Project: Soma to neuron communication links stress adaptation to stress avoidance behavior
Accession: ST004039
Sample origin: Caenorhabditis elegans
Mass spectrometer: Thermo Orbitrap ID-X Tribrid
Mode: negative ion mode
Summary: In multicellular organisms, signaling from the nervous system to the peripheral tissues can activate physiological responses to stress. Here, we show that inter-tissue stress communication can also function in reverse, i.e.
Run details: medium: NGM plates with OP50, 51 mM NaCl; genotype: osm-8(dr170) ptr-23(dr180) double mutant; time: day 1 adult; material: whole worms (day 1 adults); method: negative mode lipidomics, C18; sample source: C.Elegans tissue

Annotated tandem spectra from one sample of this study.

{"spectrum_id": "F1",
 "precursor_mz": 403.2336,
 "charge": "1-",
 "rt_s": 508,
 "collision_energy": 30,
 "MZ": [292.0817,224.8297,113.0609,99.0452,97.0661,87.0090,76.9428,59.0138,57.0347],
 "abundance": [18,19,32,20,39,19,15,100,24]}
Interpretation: Ion formula C20H35O8-; adduct and structure open. (p = 0.98).
Peaks: 57.0347: C3H5O-; 59.0138: C2H3O2-; 87.0090: C3H3O3-; 97.0661: C6H9O-; 99.0452: C5H7O2-; 113.0609: C6H9O2-

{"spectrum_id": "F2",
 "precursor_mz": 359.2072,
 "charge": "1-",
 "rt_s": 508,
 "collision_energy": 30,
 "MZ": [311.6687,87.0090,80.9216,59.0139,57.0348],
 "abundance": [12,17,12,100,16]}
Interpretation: Ion formula C18H31O7-; adduct and structure open. (p = 0.95).
Peaks: 57.0348: C3H5O-; 59.0139: C2H3O2-; 87.0090: C3H3O3-

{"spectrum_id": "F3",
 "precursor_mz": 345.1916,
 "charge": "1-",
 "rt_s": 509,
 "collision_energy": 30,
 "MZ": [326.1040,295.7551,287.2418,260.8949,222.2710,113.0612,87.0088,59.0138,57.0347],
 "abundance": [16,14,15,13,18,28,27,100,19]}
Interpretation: Ion formula C17H29O7-; adduct and structure open. (p = 0.98).
Peaks: 57.0347: C3H5O-; 59.0138: C2H3O2-; 87.0088: C3H3O3-; 113.0612: C6H9O2-

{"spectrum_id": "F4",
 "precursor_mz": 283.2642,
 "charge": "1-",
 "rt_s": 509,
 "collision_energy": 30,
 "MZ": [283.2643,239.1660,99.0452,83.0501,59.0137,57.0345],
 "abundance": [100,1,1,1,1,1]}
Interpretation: Ion formula C18H35O2-; adduct and structure open. Possibly formed in the source. (p = 1.00).
Peaks: 57.0345: C3H5O-; 59.0137: C2H3O2-; 83.0501: C5H7O-; 99.0452: C5H7O2-; 283.2643: precursor

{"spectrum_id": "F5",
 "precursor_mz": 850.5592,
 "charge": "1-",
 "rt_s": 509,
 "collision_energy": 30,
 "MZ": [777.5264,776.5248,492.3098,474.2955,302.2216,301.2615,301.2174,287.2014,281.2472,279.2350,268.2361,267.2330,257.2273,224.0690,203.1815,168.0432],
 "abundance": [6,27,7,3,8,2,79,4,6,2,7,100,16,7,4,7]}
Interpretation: PC 17:1_20:5, C45H78NO8P, [M+CH3COO]-; phosphatidylcholine by its class-specific fragments.
Peaks: 168.0432: C4H11NO4P-; 224.0690: C7H15NO5P-; 257.2273: C19H29-; 267.2330: C17H31O2-; 287.2014: C19H27O2-; 301.2174: C20H29O2-; 492.3098: C24H47NO7P-; 776.5248: C44H75NO8P-

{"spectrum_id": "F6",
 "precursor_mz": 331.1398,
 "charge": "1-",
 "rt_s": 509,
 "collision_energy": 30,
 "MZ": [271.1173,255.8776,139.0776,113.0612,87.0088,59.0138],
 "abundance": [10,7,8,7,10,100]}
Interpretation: Ion formula C15H23O8-; adduct and structure open. (p = 0.99).
Peaks: 59.0138: C2H3O2-; 87.0088: C3H3O3-; 113.0612: C6H9O2-

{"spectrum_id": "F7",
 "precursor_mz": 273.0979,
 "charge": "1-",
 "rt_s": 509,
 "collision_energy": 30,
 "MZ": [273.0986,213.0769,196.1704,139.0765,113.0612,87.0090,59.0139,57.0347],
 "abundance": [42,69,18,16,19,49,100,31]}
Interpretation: Ion formula C12H17O7-; adduct and structure open. (p = 0.99).
Peaks: 57.0347: C3H5O-; 59.0139: C2H3O2-; 87.0090: C3H3O3-; 113.0612: C6H9O2-; 139.0765: C8H11O2-; 213.0769: C10H13O5-; 273.0986: precursor

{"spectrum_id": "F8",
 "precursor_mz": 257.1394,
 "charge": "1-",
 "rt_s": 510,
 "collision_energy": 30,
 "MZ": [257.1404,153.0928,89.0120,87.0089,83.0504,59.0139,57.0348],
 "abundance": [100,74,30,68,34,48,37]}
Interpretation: Ion formula C13H21O5-; adduct and structure open. (p = 0.99).
Peaks: 57.0348: C3H5O-; 59.0139: C2H3O2-; 83.0504: C5H7O-; 87.0089: C3H3O3-; 153.0928: C9H13O2-; 257.1404: precursor

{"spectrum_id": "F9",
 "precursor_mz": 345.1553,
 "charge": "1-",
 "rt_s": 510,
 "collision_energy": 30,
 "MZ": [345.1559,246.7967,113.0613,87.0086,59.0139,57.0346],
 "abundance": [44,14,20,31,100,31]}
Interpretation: Ion formula C16H25O8-; adduct and structure open. (p = 0.97).
Peaks: 57.0346: C3H5O-; 59.0139: C2H3O2-; 87.0086: C3H3O3-; 113.0613: C6H9O2-; 345.1559: precursor

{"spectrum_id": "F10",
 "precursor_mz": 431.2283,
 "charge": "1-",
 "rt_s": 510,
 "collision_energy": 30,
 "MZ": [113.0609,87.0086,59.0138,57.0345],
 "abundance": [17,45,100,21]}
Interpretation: Ion formula C21H35O9-; adduct and structure open. (p = 1.00).
Peaks: 57.0345: C3H5O-; 59.0138: C2H3O2-; 87.0086: C3H3O3-; 113.0609: C6H9O2-

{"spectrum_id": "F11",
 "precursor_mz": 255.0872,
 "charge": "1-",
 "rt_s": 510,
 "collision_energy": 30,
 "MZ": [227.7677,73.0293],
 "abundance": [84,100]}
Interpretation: Ion formula C12H15O6-; adduct and structure open. Another ion of the same compound would help confirm this. (p = 0.97).
Peaks: 73.0293: C3H5O2-

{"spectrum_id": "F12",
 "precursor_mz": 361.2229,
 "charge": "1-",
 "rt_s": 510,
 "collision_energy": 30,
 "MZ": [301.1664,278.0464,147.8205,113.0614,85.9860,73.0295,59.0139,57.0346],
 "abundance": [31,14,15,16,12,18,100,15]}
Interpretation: Ion formula C18H33O7-; adduct and structure open. (p = 0.99).
Peaks: 57.0346: C3H5O-; 59.0139: C2H3O2-; 73.0295: C3H5O2-; 113.0614: C6H9O2-; 301.1664: C15H25O6-

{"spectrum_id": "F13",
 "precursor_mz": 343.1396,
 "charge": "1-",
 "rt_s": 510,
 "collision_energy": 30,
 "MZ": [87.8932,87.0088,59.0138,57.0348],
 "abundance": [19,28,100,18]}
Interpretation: Ion formula C16H23O8-; adduct and structure open. (p = 0.96).
Peaks: 57.0348: C3H5O-; 59.0138: C2H3O2-; 87.0088: C3H3O3-

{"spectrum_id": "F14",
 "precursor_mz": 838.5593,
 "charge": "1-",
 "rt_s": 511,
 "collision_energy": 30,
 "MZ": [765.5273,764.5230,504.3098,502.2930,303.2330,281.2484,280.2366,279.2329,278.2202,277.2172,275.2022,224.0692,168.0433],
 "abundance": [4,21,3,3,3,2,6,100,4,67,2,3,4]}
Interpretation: [M+CH3COO]- of PC 18:2_18:3, C44H78NO8P (rule-based lipid annotation).
Peaks: 168.0433: C4H11NO4P-; 277.2172: C18H29O2-; 279.2329: C18H31O2-; 764.5230: C43H75NO8P-

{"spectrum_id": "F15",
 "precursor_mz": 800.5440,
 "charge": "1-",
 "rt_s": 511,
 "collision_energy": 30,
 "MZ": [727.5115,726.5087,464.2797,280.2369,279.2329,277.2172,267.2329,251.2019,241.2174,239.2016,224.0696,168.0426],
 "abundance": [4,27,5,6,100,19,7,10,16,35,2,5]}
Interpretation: phosphatidylcholine; PC 33:3; C41H76NO8P; [M+CH3COO]-.
Peaks: 168.0426: C4H11NO4P-; 239.2016: C15H27O2-; 241.2174: C15H29O2-; 251.2019: C16H27O2-; 267.2329: C17H31O2-; 277.2172: C18H29O2-; 279.2329: C18H31O2-; 726.5087: C40H73NO8P-

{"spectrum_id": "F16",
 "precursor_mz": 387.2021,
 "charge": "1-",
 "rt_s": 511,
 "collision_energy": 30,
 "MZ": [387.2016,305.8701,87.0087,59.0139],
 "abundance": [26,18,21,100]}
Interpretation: Ion formula C19H31O8-; adduct and structure open. (p = 0.93).
Peaks: 59.0139: C2H3O2-; 87.0087: C3H3O3-; 387.2016: precursor

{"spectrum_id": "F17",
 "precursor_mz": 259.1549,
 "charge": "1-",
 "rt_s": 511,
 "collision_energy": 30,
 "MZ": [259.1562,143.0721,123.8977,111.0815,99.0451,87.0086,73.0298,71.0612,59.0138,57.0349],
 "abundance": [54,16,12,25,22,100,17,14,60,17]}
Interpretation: Ion formula C13H23O5-; adduct and structure open. (p = 1.00).
Peaks: 57.0349: C3H5O-; 59.0138: C2H3O2-; 73.0298: C3H5O2-; 87.0086: C3H3O3-; 99.0451: C5H7O2-; 111.0815: C7H11O-; 143.0721: C7H11O3-; 259.1562: precursor

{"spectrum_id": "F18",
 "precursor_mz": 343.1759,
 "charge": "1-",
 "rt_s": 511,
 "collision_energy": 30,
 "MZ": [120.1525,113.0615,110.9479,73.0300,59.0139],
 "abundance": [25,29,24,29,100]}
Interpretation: Ion formula C17H27O7-; adduct and structure open. (p = 0.99).
Peaks: 59.0139: C2H3O2-; 73.0300: C3H5O2-; 113.0615: C6H9O2-

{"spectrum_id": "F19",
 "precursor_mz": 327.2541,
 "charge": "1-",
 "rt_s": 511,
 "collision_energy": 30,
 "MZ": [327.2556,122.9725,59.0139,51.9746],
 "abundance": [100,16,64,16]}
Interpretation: Ion formula C19H35O4-; adduct and structure open. (p = 0.93).
Peaks: 59.0139: C2H3O2-; 327.2556: precursor

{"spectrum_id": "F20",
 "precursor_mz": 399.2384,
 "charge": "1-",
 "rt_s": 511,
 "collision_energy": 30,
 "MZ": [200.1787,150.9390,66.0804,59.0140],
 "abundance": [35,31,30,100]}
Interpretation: Ion formula C21H35O7-; adduct and structure open. (p = 0.95).
Peaks: 59.0140: C2H3O2-

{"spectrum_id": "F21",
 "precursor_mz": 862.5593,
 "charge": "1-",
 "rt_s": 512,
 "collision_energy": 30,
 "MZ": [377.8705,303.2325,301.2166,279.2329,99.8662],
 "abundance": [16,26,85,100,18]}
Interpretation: Ion formula C48H81NO10P-; adduct and structure open. Likely class: Glycerophospholipids. (p = 0.96).
Peaks: 279.2329: C18H31O2-; 301.2166: C20H29O2-; 303.2325: C20H31O2-

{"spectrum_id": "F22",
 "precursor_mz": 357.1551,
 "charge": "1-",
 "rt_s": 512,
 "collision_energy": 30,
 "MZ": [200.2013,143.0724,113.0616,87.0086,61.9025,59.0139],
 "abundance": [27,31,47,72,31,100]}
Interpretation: Ion formula C17H25O8-; adduct and structure open. (p = 0.96).
Peaks: 59.0139: C2H3O2-; 87.0086: C3H3O3-; 113.0616: C6H9O2-
